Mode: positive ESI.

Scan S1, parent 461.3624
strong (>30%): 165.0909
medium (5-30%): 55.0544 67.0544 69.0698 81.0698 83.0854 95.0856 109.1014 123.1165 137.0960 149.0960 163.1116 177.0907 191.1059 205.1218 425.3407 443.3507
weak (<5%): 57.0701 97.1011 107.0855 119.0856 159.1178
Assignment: The ion is C29H49O4+. Confidence 1.00. Retention time: 8.0 min.
Peak formulas, by exact mass: 443.3507: C29H47O3+; 425.3407: C29H45O2+; 205.1218: C13H17O2+; 191.1059: C12H15O2+; 177.0907: C11H13O2+; 165.0909: C10H13O2+; 163.1116: C11H15O+; 149.0960: C10H13O+; 137.0960: C9H13O+; 123.1165: C9H15+; 119.0856: C9H11+; 109.1014: C8H13+; 107.0855: C8H11+; 95.0856: C7H11+; 83.0854: C6H11+; 81.0698: C6H9+; 69.0698: C5H9+; 67.0544: C5H7+; 57.0701: C4H9+; 55.0544: C4H7+

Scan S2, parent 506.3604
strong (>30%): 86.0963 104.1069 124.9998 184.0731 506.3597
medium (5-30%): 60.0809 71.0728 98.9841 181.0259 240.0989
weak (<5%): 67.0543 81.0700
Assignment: Likely formula C26H52NO6P ([M+H]+, ion C26H53NO6P+). Confidence 0.94. Retention time: 8.1 min.
Peak formulas, by exact mass: 506.3597: C26H53NO6P+ precursor; 240.0989: C8H19NO5P+; 184.0731: C5H15NO4P+; 181.0259: C5H10O5P+; 124.9998: C2H6O4P+; 104.1069: C5H14NO+; 98.9841: H4O4P+; 86.0963: C5H12N+; 60.0809: C3H10N+

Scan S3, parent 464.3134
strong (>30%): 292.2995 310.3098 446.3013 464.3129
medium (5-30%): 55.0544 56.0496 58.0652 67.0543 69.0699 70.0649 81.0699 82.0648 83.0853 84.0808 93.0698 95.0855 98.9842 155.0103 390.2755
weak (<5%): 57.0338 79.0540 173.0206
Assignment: Likely formula C23H46NO6P ([M+H]+, ion C23H47NO6P+). Confidence 0.96. Retention time: 8.1 min.
Possible structures for C23H46NO6P [M+H]+ (probability): CCCCCC=CCC=CCCCCCCCCNCCOP(=O)(O)OCC(O)CO (in silico) 13%; other 87%
Peak formulas, by exact mass: 464.3129: C23H47NO6P+ precursor; 446.3013: C23H45NO5P+; 390.2755: C20H41NO4P+; 310.3098: C20H40NO+; 292.2995: C20H38N+; 173.0206: C3H10O6P+; 155.0103: C3H8O5P+; 98.9842: H4O4P+; 95.0855: C7H11+; 93.0698: C7H9+; 84.0808: C5H10N+; 83.0853: C6H11+; 82.0648: C5H8N+; 81.0699: C6H9+; 79.0540: C6H7+; 70.0649: C4H8N+; 69.0699: C5H9+; 67.0543: C5H7+; 58.0652: C3H8N+; 57.0338: C3H5O+; 56.0496: C3H6N+; 55.0544: C4H7+

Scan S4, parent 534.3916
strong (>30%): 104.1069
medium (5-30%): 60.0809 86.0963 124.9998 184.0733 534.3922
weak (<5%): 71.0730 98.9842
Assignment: The ion is C28H57NO6P+. Confidence 0.99. Retention time: 8.1 min.
Peak formulas, by exact mass: 534.3922: C28H57NO6P+ precursor; 184.0733: C5H15NO4P+; 124.9998: C2H6O4P+; 104.1069: C5H14NO+; 86.0963: C5H12N+; 60.0809: C3H10N+

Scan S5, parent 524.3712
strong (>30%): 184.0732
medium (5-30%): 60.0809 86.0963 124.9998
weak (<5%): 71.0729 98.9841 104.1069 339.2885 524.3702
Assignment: Fragments are those of a lysophosphatidylcholine. Mass fits LPC 18:0, C26H54NO7P, as [M+H]+. Branching and the place of the chain on the backbone are not determined. Retention time: 8.1 min.
Peak formulas, by exact mass: 524.3702: C26H55NO7P+ precursor; 339.2885: C21H39O3+; 184.0732: C5H15NO4P+; 124.9998: C2H6O4P+; 86.0963: C5H12N+; 60.0809: C3H10N+

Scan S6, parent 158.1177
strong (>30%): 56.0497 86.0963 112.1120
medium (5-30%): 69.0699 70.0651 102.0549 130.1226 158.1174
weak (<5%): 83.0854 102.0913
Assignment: Likely formula C8H15NO2 ([M+H]+, ion C8H16NO2+). Likely class: Carboxylic acids and derivatives. Confidence 0.87. Retention time: 8.1 min.
Possible structures for C8H15NO2 [M+H]+ (probability): 2-(ethenylamino)-4-methylpentanoic acid, C=CNC(CC(C)C)C(=O)O 13%; 2-methyl-4-(2-methylpropyl)-1,3-oxazolidin-5-one, CC(C)CC1NC(C)OC1=O 4%; other 83%
Peak formulas, by exact mass: 158.1174: C8H16NO2+ precursor; 130.1226: C7H16NO+; 112.1120: C7H14N+; 102.0549: C4H8NO2+; 86.0963: C5H12N+; 70.0651: C4H8N+; 69.0699: C5H9+; 56.0497: C3H6N+

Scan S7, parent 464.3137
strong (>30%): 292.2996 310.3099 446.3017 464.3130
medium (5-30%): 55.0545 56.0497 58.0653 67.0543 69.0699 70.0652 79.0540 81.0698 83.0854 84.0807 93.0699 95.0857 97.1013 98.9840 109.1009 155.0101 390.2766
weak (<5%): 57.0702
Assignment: Likely formula C23H46NO6P ([M+H]+, ion C23H47NO6P+). Likely class: Glycerophospholipids. Confidence 0.96. Retention time: 8.1 min.
Possible structures for C23H46NO6P [M+H]+ (probability): CCCCCC=CCC=CCCCCCCCCNCCOP(=O)(O)OCC(O)CO (in silico) 13%; other 87%
Peak formulas, by exact mass: 464.3130: C23H47NO6P+ precursor; 446.3017: C23H45NO5P+; 390.2766: C20H41NO4P+; 310.3099: C20H40NO+; 292.2996: C20H38N+; 155.0101: C3H8O5P+; 109.1009: C8H13+; 98.9840: H4O4P+; 97.1013: C7H13+; 95.0857: C7H11+; 93.0699: C7H9+; 84.0807: C5H10N+; 83.0854: C6H11+; 81.0698: C6H9+; 79.0540: C6H7+; 70.0652: C4H8N+; 69.0699: C5H9+; 67.0543: C5H7+; 58.0653: C3H8N+; 57.0702: C4H9+; 56.0497: C3H6N+; 55.0545: C4H7+

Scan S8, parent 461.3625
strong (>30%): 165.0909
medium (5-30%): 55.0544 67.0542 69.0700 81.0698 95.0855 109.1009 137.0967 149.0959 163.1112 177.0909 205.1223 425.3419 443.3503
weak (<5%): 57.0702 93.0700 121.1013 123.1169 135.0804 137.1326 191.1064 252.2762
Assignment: The ion is C29H49O4+. Confidence 1.00. Retention time: 8.1 min.
Peak formulas, by exact mass: 443.3503: C29H47O3+; 425.3419: C29H45O2+; 205.1223: C13H17O2+; 191.1064: C12H15O2+; 177.0909: C11H13O2+; 165.0909: C10H13O2+; 163.1112: C11H15O+; 149.0959: C10H13O+; 137.0967: C9H13O+; 123.1169: C9H15+; 121.1013: C9H13+; 109.1009: C8H13+; 95.0855: C7H11+; 81.0698: C6H9+; 69.0700: C5H9+; 67.0542: C5H7+; 55.0544: C4H7+

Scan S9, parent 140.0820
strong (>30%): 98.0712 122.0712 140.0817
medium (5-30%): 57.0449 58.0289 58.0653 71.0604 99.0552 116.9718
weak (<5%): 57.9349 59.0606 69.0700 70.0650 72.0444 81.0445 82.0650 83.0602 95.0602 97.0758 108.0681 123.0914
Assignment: Likely formula C6H9N3O ([M+H]+, ion C6H10N3O+). Confidence 0.85. Retention time: 8.1 min.
Peak formulas, by exact mass: 140.0817: C6H10N3O+ precursor; 122.0712: C6H8N3+; 99.0552: C4H7N2O+; 98.0712: C4H8N3+; 83.0602: C4H7N2+; 71.0604: C3H7N2+; 70.0650: C4H8N+; 58.0653: C3H8N+; 58.0289: C2H4NO+; 57.0449: C2H5N2+

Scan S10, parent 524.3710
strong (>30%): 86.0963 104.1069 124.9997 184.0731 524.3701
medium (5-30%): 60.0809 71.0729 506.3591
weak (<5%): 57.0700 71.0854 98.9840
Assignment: Fragments are those of a lysophosphatidylcholine. Mass fits LPC 18:0, C26H54NO7P, as [M+H]+. Retention time: 8.2 min.
Peak formulas, by exact mass: 524.3701: C26H55NO7P+ precursor; 506.3591: C26H53NO6P+; 184.0731: C5H15NO4P+; 124.9997: C2H6O4P+; 104.1069: C5H14NO+; 86.0963: C5H12N+; 60.0809: C3H10N+

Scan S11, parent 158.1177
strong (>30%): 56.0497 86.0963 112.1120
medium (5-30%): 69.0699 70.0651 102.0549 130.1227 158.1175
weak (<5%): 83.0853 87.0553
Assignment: Likely formula C8H15NO2 ([M+H]+, ion C8H16NO2+). Confidence 0.87. Retention time: 8.2 min.
Possible structures for C8H15NO2 [M+H]+ (probability): 2-(ethenylamino)-4-methylpentanoic acid, C=CNC(CC(C)C)C(=O)O 13%; 2-methyl-4-(2-methylpropyl)-1,3-oxazolidin-5-one, CC(C)CC1NC(C)OC1=O 4%; other 83%
Peak formulas, by exact mass: 158.1175: C8H16NO2+ precursor; 130.1227: C7H16NO+; 112.1120: C7H14N+; 102.0549: C4H8NO2+; 86.0963: C5H12N+; 70.0651: C4H8N+; 69.0699: C5H9+; 56.0497: C3H6N+

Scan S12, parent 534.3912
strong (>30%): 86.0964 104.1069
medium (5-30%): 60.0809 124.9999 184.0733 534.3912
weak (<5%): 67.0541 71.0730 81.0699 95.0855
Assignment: The ion is C28H57NO6P+. Likely class: Glycerophospholipids. Confidence 0.99. Retention time: 8.2 min.
Peak formulas, by exact mass: 534.3912: C28H57NO6P+ precursor; 184.0733: C5H15NO4P+; 124.9999: C2H6O4P+; 104.1069: C5H14NO+; 86.0964: C5H12N+; 60.0809: C3H10N+

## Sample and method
Organism: Mus musculus
Acquired on: Q Exactive
Dataset: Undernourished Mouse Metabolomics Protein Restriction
